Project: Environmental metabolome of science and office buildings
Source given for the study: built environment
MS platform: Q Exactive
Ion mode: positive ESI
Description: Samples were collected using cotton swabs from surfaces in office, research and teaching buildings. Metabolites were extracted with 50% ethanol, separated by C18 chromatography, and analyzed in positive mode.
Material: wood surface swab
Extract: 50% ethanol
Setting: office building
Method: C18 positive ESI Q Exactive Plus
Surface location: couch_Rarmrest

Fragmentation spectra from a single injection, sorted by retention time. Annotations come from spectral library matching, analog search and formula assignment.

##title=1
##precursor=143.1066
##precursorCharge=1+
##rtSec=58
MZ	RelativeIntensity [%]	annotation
55.055	17	C4H7+ (loss of C4H8O2)
57.070	9	C4H9+ (loss of C4H6O2)
67.054	5	C5H7+ (loss of C3H8O2)
69.034	10	C4H5O+ (loss of C4H10O)
69.070	6	C5H9+ (loss of C3H6O2)
71.049	100	C4H7O+ (loss of C4H8O)
73.065	14	C4H9O+ (loss of C4H6O)
81.070	7	C6H9+ (loss of C2H6O2)
83.049	12	C5H7O+ (loss of C3H8O)
83.085	15	C6H11+ (loss of C2H4O2)
84.960	9
85.065	54	C5H9O+ (loss of C3H6O)
97.008	8
97.065	14	C6H9O+ (loss of C2H6O)
97.101	32	C7H13+ (loss of CH2O2)
98.060	18
107.085	62	C8H11+ (loss of 2 H2O)
120.024	69
125.023	18
125.060	5
125.096	54	C8H13O+ (loss of H2O)
143.107	30	C8H15O2+ precursor
Annotation: Ion formula C8H15O2+; adduct and structure open. Possibly formed in the source. (p = 1.00)

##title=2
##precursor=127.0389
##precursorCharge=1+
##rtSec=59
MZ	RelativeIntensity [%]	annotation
53.039	2	C4H5+ (loss of C2H2O3)
55.018	1	C3H3O+ (loss of C3H4O2)
55.055	2	C4H7+ (loss of C2O3)
57.034	2	C3H5O+ (loss of C3H2O2)
67.054	1
69.033	1	C4H5O+ (loss of C2H2O2)
71.049	3	C4H7O+ (loss of C2O2)
79.054	1
81.034	6	C5H5O+ (loss of CH2O2)
81.070	10
82.065	6
83.049	4	C5H7O+ (loss of CO2)
85.028	3	C4H5O2+ (loss of C2H2O)
85.065	3
99.044	2	C5H7O2+ (loss of CO)
99.080	2
100.076	2
109.028	16	C6H5O2+ (loss of H2O)
109.065	4
109.101	2
110.060	1
127.039	100	C6H7O3+ precursor
Annotation: Ion formula C6H7O3+; adduct and structure open. (p = 1.00)

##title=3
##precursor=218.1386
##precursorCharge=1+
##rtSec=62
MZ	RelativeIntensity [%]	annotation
87.044	8	C4H7O2+ (loss of C6H13NO2)
99.044	17	C5H7O2+ (loss of C5H13NO2)
113.060	10	C6H9O2+ (loss of C4H11NO2)
123.080	6	C8H11O+ (loss of C2H9NO3)
127.075	4	C7H11O2+ (loss of C3H9NO2)
128.951	6
141.091	6	C8H13O2+ (loss of C2H7NO2)
144.081	5
146.961	6
149.012	5
155.107	9	C9H15O2+ (loss of CH5NO2)
165.091	20	C10H13O2+ (loss of 2 H2O + NH3)
172.941	8
176.972	31
183.102	100	C10H15O3+ (loss of H2O + NH3)
184.105	6
190.952	14
194.944	63
194.982	18
195.943	6
199.997	7
212.954	7
Annotation: C10H20NO4+; most likely C10H16O4 as [M+NH4]+. No structure assigned. (p = 0.99)

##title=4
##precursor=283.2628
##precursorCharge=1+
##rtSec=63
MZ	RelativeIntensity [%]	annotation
57.070	8	C4H9+
69.070	5	C5H9+
71.086	6	C5H11+
81.070	5	C6H9+
83.085	6	C6H11+
89.060	100
95.086	7	C7H11+ (loss of C11H24O2)
99.044	5	C5H7O2+ (loss of C13H28)
107.049	5
107.071	4
109.101	4	C8H13+ (loss of C10H22O2)
133.086	53
149.132	4	C11H17+ (loss of C7H18O2)
177.112	11
225.110	5
239.149	23
265.143	6
Annotation: Ion formula C18H35O2+; adduct and structure open. (p = 1.00)

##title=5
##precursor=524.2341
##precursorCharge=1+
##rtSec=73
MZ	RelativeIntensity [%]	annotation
133.050	5	C5H9O4+
153.055	6	C8H9O3+
185.081	100	C9H13O4+
186.085	5
209.081	17	C11H13O4+
281.101	6	C14H17O6+
299.111	4
303.085	14
339.734	4
Annotation: C22H38NO13+; most likely C22H34O13 as [M+NH4]+. No structure assigned. (p = 0.95)

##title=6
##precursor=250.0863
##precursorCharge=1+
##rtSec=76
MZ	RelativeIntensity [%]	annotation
59.049	14
81.070	9
93.070	7
95.085	9
99.044	13
105.033	28	C7H5O+ (loss of C9H7NO)
107.085	8
109.065	7
133.101	7
148.018	9
181.050	8
193.122	7
194.057	8
203.938	8
204.081	17	C15H10N+ (loss of CH2O2)
224.927	14
226.923	45
226.953	17
231.061	7
232.076	100	C16H10NO+ (loss of H2O)
233.079	11
250.086	34	C16H12NO2+ precursor
Annotation: C16H12NO2+; most likely C16H11NO2 as [M+H]+. No structure assigned. (p = 0.91)

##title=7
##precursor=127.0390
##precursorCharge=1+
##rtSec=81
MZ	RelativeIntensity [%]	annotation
53.039	1	C4H5+ (loss of C2H2O3)
55.018	2	C3H3O+ (loss of C3H4O2)
57.034	2	C3H5O+ (loss of C3H2O2)
67.054	2
71.049	4	C4H7O+ (loss of C2O2)
81.033	5	C5H5O+ (loss of CH2O2)
81.070	10
82.065	7
83.049	4	C5H7O+ (loss of CO2)
84.045	1
85.028	4	C4H5O2+ (loss of C2H2O)
85.065	3
86.060	1
99.044	2	C5H7O2+ (loss of CO)
99.081	2
100.076	3
108.044	1
109.028	15	C6H5O2+ (loss of H2O)
109.065	3
109.101	2
110.060	1
127.039	100	C6H7O3+ precursor
Annotation: Ion formula C6H7O3+; adduct and structure open. (p = 1.00)

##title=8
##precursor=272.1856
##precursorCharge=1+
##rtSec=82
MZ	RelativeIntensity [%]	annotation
58.065	65
69.070	12	C5H9+
72.081	12
81.070	18	C6H9+ (loss of C8H17NO4)
83.085	9	C6H11+ (loss of C8H15NO4)
95.086	17	C7H11+ (loss of C7H15NO4)
97.101	11	C7H13+ (loss of C7H13NO4)
99.044	9	C5H7O2+ (loss of C9H19NO2)
107.049	9	C7H7O+ (loss of C7H19NO3)
109.101	10	C8H13+ (loss of C6H13NO4)
123.044	35	C7H7O2+ (loss of C7H19NO2)
123.117	22	C9H15+ (loss of C5H11NO4)
137.060	10	C8H9O2+ (loss of C6H17NO2)
139.039	18	C7H7O3+ (loss of C7H19NO)
149.060	13	C9H9O2+ (loss of C5H17NO2)
181.065	12
192.911	9
213.092	15
227.023	9
227.176	14
241.086	17
272.185	100	C14H26NO4+ precursor
Annotation: Ion formula C14H26NO4+; adduct and structure open. (p = 0.92)

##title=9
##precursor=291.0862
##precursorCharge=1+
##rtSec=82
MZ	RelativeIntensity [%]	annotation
123.044	49	C7H7O2+ (loss of C8H8O4)
139.039	100	C7H7O3+ (loss of C8H8O3)
147.044	15	C9H7O2+ (loss of C6H8O4)
165.055	20	C9H9O3+ (loss of C6H6O3)
207.065	10	C11H11O4+ (loss of C4H4O2)
291.086	10	C15H15O6+ precursor
Annotation: Putatively epicatechin (C15H14O6, [M+H]+): C1(O)Cc2c(O)cc(O)cc2OC1c1ccc(O)c(O)c1 The spectrum does not separate it from 3`,4,4`,5,7-Pentahydroxyflavan (Oc1cc(O)c2c(c1)OC(c1ccc(O)c(O)c1)CC2O). Compound class: Phenylpropanoids and polyketides / Flavonoids.

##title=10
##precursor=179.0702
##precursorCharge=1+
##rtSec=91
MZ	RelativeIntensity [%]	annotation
55.018	24	C3H3O+ (loss of C7H8O2)
56.965	35
58.065	20
73.028	32	C3H5O2+ (loss of C7H6O)
91.054	15	C7H7+ (loss of C3H4O3)
95.049	10	C6H7O+ (loss of C4H4O2)
97.991	16
105.034	16	C7H5O+ (loss of C3H6O2)
105.070	14	C8H9+ (loss of C2H2O3)
116.002	17
119.049	68	C8H7O+ (loss of C2H4O2)
119.085	13
133.065	16	C9H9O+ (loss of CH2O2)
133.101	18
137.060	9	C8H9O2+ (loss of C2H2O)
137.096	10
139.039	9	C7H7O3+ (loss of C3H4)
147.044	100	C9H7O2+ (loss of CH4O)
155.975	29
161.060	42	C10H9O2+ (loss of H2O)
161.096	14
179.069	56	C10H11O3+ precursor
Annotation: C10H11O3+; most likely C10H10O3 as [M+H]+. No structure assigned. (p = 0.96).
Candidates for C10H10O3 [M+H]+, with the chance of each: Coniferyl aldehyde, COc1cc(C=CC=O)ccc1O, p=0.22 | 3-(3-hydroxy-4-methoxyphenyl)prop-2-enal, COc1ccc(C=CC=O)cc1O, p=0.06 | Methyl 4-hydroxycinnamate, COC(=O)C=Cc1ccc(O)cc1, p=0.03 | other, p=0.69

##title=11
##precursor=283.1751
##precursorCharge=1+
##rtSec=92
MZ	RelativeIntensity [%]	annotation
89.060	100	C4H9O2+ (loss of C8H18O5)
133.086	49	C6H13O3+ (loss of C6H14O4)
177.112	11	C8H17O4+ (loss of C4H10O3)
225.110	4
239.149	6	C10H23O6+ (loss of C2H4O)
265.141	9
283.175	8	C12H27O7+ precursor
Annotation: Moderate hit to Hexaethylene glycol, O(CCOCCO)CCOCCOCCOCCO; C12H26O7 as [M+H]+. The formula is firmer than the structure. Belongs to Organic oxygen compounds / Organooxygen compounds.

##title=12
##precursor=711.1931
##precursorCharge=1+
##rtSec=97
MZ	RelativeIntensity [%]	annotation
73.029	10	C3H5O2+
123.044	36	C7H7O2+
127.039	100	C6H7O3+
135.044	24	C8H7O2+
139.039	72	C7H7O3+
151.039	14	C8H7O3+
163.039	52	C9H7O3+
165.054	10	C9H9O3+
247.060	44	C13H11O5+
257.045	9	C14H9O5+
259.059	16	C14H11O5+
271.060	31	C15H11O5+
275.054	28	C14H11O6+
283.061	15	C16H11O5+
287.055	33	C15H11O6+
289.070	29	C15H13O6+
291.087	49	C15H15O6+
299.054	5	C16H11O6+
301.070	20	C16H13O6+
303.088	5
409.091	33	C22H17O8+
427.101	25	C22H19O9+
Annotation: C35H35O16+; most likely C35H34O16 as [M+H]+. No structure assigned. Likely class: Flavonoids. (p = 0.98).
Candidates for C35H34O16 [M+H]+, with the chance of each: Oc1cc(O)c2c(c1)OC(c1ccc(O)c(O)c1)C(OC1OCC(O)C(O)C1O)C2c1c(O)cc(O)c2c1OC(c1ccc(O)c(O)c1)C(O)C2 (in silico), p=0.16 | Oc1cc(O)c2c(c1)OC(c1ccc(O)c(O)c1)C(O)C2c1c(OC2OCC(O)C(O)C2O)cc(O)c2c1OC(c1ccc(O)c(O)c1)C(O)C2, p=0.06 | other, p=0.78

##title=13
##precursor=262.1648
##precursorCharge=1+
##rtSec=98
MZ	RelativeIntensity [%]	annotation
57.070	31	C4H9+
81.034	68	C5H5O+ (loss of C7H19NO4)
81.070	48	C6H9+ (loss of C6H15NO5)
87.044	100	C4H7O2+ (loss of C8H17NO3)
90.977	40
91.054	48	C7H7+ (loss of C5H17NO5)
95.086	23	C7H11+ (loss of C5H13NO5)
99.044	37	C5H7O2+ (loss of C7H17NO3)
107.086	35	C8H11+ (loss of C4H13NO5)
123.080	54	C8H11O+ (loss of C4H13NO4)
125.059	22	C7H9O2+ (loss of C5H15NO3)
149.023	24
181.049	51
184.134	93	C10H18NO2+ (loss of C2H6O3)
209.017	39
209.118	50	C12H17O3+ (loss of 2 H2O + NH3)
221.078	65
227.091	40
227.127	31
238.928	86
256.940	60
262.164	55	C12H24NO5+ precursor
Annotation: Ion formula C12H24NO5+; adduct and structure open. (p = 0.99)

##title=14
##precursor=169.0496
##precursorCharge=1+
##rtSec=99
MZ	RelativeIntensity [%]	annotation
81.034	4	C5H5O+ (loss of C3H4O3)
81.070	7	C6H9+ (loss of C2O4)
95.086	8
109.028	35	C6H5O2+ (loss of C2H4O2)
109.065	10
111.044	7	C6H7O2+ (loss of C2H2O2)
123.080	17
126.031	15	C6H6O3+•
128.951	7
141.055	100	C7H9O3+ (loss of CO)
142.058	5
146.961	10
151.075	10
154.026	6
169.049	94	C8H9O4+ precursor
Annotation: C8H9O4+; most likely C8H8O4 as [M+H]+. No structure assigned. (p = 0.98).
Candidates for C8H8O4 [M+H]+, with the chance of each: 2,6-Dimethoxyquinone, COC1=CC(=O)C=C(OC)C1=O, p=0.18 | 2,5-Dimethoxy-1,4-benzoquinone, COC1=CC(=O)C(OC)=CC1=O, p=0.14 | 4,5-dimethoxycyclohexa-3,5-diene-1,2-dione, COC1=CC(=O)C(=O)C=C1OC, p=0.05 | 3,5-dimethoxycyclohexa-3,5-diene-1,2-dione, COC1=CC(=O)C(=O)C(OC)=C1, p=0.04 | other, p=0.59

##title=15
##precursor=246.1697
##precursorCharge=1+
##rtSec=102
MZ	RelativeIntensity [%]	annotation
71.086	6	C5H11+ (loss of C7H13NO4)
85.028	10	C4H5O2+ (loss of C8H19NO2)
86.024	32
86.096	11
95.049	13	C6H7O+ (loss of C6H17NO3)
99.044	17	C5H7O2+ (loss of C7H17NO2)
99.081	8	C6H11O+ (loss of C6H13NO3)
102.055	8
104.034	6
109.065	6	C7H9O+ (loss of C5H15NO3)
124.087	17
132.029	100
153.091	15	C9H13O2+ (loss of C3H11NO2)
183.031	10
183.102	10	C10H15O3+ (loss of C2H9NO)
193.122	6	C12H17O2+ (loss of 2 H2O + NH3)
200.128	13	C10H18NO3+ (loss of C2H6O)
204.928	19
211.133	15	C12H19O3+ (loss of H2O + NH3)
222.936	7
223.056	11
246.170	7	C12H24NO4+ precursor
Annotation: Ion formula C12H24NO4+; adduct and structure open. (p = 0.95)

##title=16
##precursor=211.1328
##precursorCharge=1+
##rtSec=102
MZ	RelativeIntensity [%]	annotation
71.049	7	C4H7O+ (loss of C8H12O2)
93.070	7	C7H9+ (loss of C5H10O3)
95.049	16	C6H7O+ (loss of C6H12O2)
95.086	9	C7H11+ (loss of C5H8O3)
99.044	47	C5H7O2+ (loss of C7H12O)
105.033	46	C7H5O+ (loss of C5H14O2)
107.086	6	C8H11+ (loss of C4H8O3)
109.065	13	C7H9O+ (loss of C5H10O2)
109.101	8	C8H13+ (loss of C4H6O3)
123.080	6	C8H11O+ (loss of C4H8O2)
133.101	10	C10H13+ (loss of C2H6O3)
135.080	14	C9H11O+ (loss of C3H8O2)
142.982	14
149.060	100	C9H9O2+ (loss of C3H10O)
150.063	7
151.112	10	C10H15O+ (loss of C2H4O2)
153.091	13	C9H13O2+ (loss of C3H6O)
169.122	14	C10H17O2+ (loss of C2H2O)
188.987	6
193.086	8
193.121	11	C12H17O2+ (loss of H2O)
211.133	9	C12H19O3+ precursor
Annotation: Ion formula C12H19O3+; adduct and structure open. (p = 1.00)

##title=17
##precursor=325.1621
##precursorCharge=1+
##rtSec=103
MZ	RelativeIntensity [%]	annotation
57.070	2	C4H9+
69.070	1	C5H9+
71.086	1	C5H11+
81.070	1	C6H9+
83.049	1	C5H7O+
87.044	1	C4H7O2+
95.085	1	C7H11+
97.101	1	C7H13+
99.044	1	C5H7O2+
109.101	1	C8H13+
125.096	1	C8H13O+
156.076	1
267.119	1	C12H20NaO5+ (loss of C3H6O)
274.908	1
279.020	1
280.165	6
284.295	2
284.894	2
302.904	4
307.118	1
307.152	7	C15H24NaO5+ (loss of H2O)
325.162	100	C15H26NaO6+ precursor
Annotation: C15H26NaO6+; most likely C15H26O6 as [M+Na]+. No structure assigned. (p = 0.94)

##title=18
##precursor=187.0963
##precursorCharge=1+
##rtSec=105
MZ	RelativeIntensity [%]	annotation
55.935	12
81.070	43	C6H9+ (loss of C3H6O4)
88.022	22
95.085	32	C7H11+ (loss of C2H4O4)
99.080	11	C6H11O+ (loss of C3H4O3)
105.070	11	C8H9+ (loss of CH6O4)
119.975	11
123.080	100	C8H11O+ (loss of CH2O2 + H2O)
123.117	17
123.945	13
126.063	12
127.075	11	C7H11O2+ (loss of C2H4O2)
141.091	33	C8H13O2+ (loss of CH2O2)
146.962	12
151.075	41	C9H11O2+ (loss of 2 H2O)
154.058	45
155.034	11
155.068	10
163.940	18
169.086	29	C9H13O3+ (loss of H2O)
181.951	18
187.095	16	C9H15O4+ precursor
Annotation: C9H15O4+; most likely C9H14O4 as [M+H]+. No structure assigned. (p = 0.95)

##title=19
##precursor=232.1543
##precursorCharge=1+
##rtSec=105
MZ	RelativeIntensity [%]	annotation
72.044	58	C3H6NO+ (loss of C8H16O3)
83.085	29	C6H11+ (loss of C5H11NO4)
85.040	24
86.060	33	C4H8NO+ (loss of C7H14O3)
95.085	27	C7H11+ (loss of C4H11NO4)
97.065	25	C6H9O+ (loss of C5H13NO3)
105.034	55	C7H5O+ (loss of C4H17NO3)
111.968	16
118.050	100	C4H8NO3+ (loss of C7H14O)
132.065	38	C5H10NO3+ (loss of C6H12O)
137.060	29	C8H9O2+ (loss of C3H13NO2)
154.123	33	C9H16NO+ (loss of C2H6O3)
167.951	43
172.133	73	C9H18NO2+ (loss of C2H4O2)
173.096	33
174.128	39
179.107	40	C11H15O2+ (loss of 2 H2O + NH3)
186.149	61	C10H20NO2+ (loss of CH2O2)
189.049	33
204.081	29
208.955	45
232.154	55	C11H22NO4+ precursor
Annotation: Ion formula C11H22NO4+; adduct and structure open. (p = 0.97)

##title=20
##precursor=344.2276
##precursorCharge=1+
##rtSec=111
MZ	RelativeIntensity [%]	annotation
87.044	7	C4H7O2+
89.060	100	C4H9O2+ (piece *CCOCCO)
105.034	14	C7H5O+
123.044	8	C7H7O2+
133.086	69	C6H13O3+ (piece *CCOCCOCCO)
163.075	24	C10H11O2+ (loss of C4H23NO6)
164.079	5
165.055	8	C9H9O3+ (loss of C5H25NO5)
177.112	18	C8H17O4+ (piece *CCOCCOCCOCCO)
193.050	16
327.201	53	C14H31O8+ (loss of NH3)
328.204	5
Annotation: [M+NH4]+ of C14H30O8: heptaethylene glycol, OCCOCCOCCOCCOCCOCCOCCO. Likely class: Organooxygen compounds. (p = 0.93).
Candidates for C14H30O8 [M+NH4]+, with the chance of each: heptaethylene glycol, OCCOCCOCCOCCOCCOCCOCCO, p=0.93 | other, p=0.07

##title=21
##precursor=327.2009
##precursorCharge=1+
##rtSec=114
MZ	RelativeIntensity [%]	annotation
87.044	4	C4H7O2+
89.060	100	C4H9O2+
133.086	57	C6H13O3+ (loss of C8H18O5)
177.112	12	C8H17O4+ (loss of C6H14O4)
283.175	8	C12H27O7+ (loss of C2H4O)
309.166	8
Annotation: Ion formula C14H31O8+; adduct and structure open. Likely class: Organooxygen compounds. (p = 1.00)

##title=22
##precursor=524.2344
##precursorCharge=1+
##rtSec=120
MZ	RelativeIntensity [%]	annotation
133.049	5	C5H9O4+
153.055	6	C8H9O3+
163.075	8	C10H11O2+
167.070	9	C9H11O3+
185.081	91	C9H13O4+
186.083	11
195.102	100	C11H15O3+
196.105	6
209.080	6	C11H13O4+
213.112	13	C11H17O4+
Annotation: C22H38NO13+; most likely C22H34O13 as [M+NH4]+. No structure assigned. (p = 0.98)

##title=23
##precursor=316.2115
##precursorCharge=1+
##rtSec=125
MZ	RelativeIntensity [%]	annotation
62.060	5	C2H8NO+
81.070	4	C6H9+
102.091	100	C5H12NO+
123.117	22	C9H15+ (loss of C7H15NO5)
316.211	71	C16H30NO5+ precursor
Annotation: C16H30NO5+; most likely C16H29NO5 as [M+H]+. No structure assigned. Likely class: Fatty Acyls. (p = 0.91).
Candidates for C16H29NO5 [M+H]+, with the chance of each: COC(=O)CCC(=O)OCCN1C(C)(C)CC(O)CC1(C)C, p=0.11 | CC1(C)CC(OC(=O)CCCC(=O)O)CC(C)(C)N1CCO (in silico), p=0.03 | COC(=O)CCC(=O)OC1CC(C)(C)N(CCO)C(C)(C)C1 (in silico), p=0.03 | other, p=0.83

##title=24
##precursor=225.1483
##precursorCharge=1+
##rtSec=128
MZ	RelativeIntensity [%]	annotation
71.049	18	C4H7O+ (loss of C9H14O2)
81.070	20	C6H9+ (loss of C7H12O3)
85.028	84	C4H5O2+ (loss of C9H16O)
95.049	25	C6H7O+ (loss of C7H14O2)
95.085	21	C7H11+ (loss of C6H10O3)
99.044	32	C5H7O2+ (loss of C8H14O)
109.065	16	C7H9O+ (loss of C6H12O2)
109.101	27	C8H13+ (loss of C5H8O3)
111.080	21	C7H11O+ (loss of C6H10O2)
121.101	19	C9H13+ (loss of C4H8O3)
123.080	22	C8H11O+ (loss of C5H10O2)
123.117	100	C9H15+ (loss of C4H6O3)
125.060	16	C7H9O2+ (loss of C6H12O)
147.117	16	C11H15+ (loss of C2H6O3)
149.096	31	C10H13O+ (loss of C3H8O2)
161.096	15	C11H13O+ (loss of C2H8O2)
165.091	16	C10H13O2+ (loss of C3H8O)
179.107	15	C11H15O2+ (loss of C2H6O)
184.969	49
207.102	26
207.138	85	C13H19O2+ (loss of H2O)
225.147	33	C13H21O3+ precursor
Annotation: Ion formula C13H21O3+; adduct and structure open. (p = 1.00)

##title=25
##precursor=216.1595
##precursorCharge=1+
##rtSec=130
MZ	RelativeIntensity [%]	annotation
71.049	4	C4H7O+ (loss of C7H15NO2)
86.060	31	C4H8NO+ (loss of C7H14O2)
87.044	22	C4H7O2+ (loss of C7H15NO)
95.085	9	C7H11+ (loss of C4H11NO3)
98.060	7	C5H8NO+ (loss of C6H14O2)
111.044	5	C6H7O2+ (loss of C5H15NO)
111.080	6	C7H11O+ (loss of C4H11NO2)
130.123	12	C7H16NO+ (loss of C4H6O2)
139.075	9	C8H11O2+ (loss of C3H11NO)
151.937	15
155.070	9
173.081	6
181.086	9
192.948	6
193.947	6
198.001	6
198.149	100	C11H20NO2+ (loss of H2O)
199.096	8
199.152	8
216.159	46	C11H22NO3+ precursor
Annotation: C11H22NO3+; most likely C11H21NO3 as [M+H]+. No structure assigned. (p = 0.91)
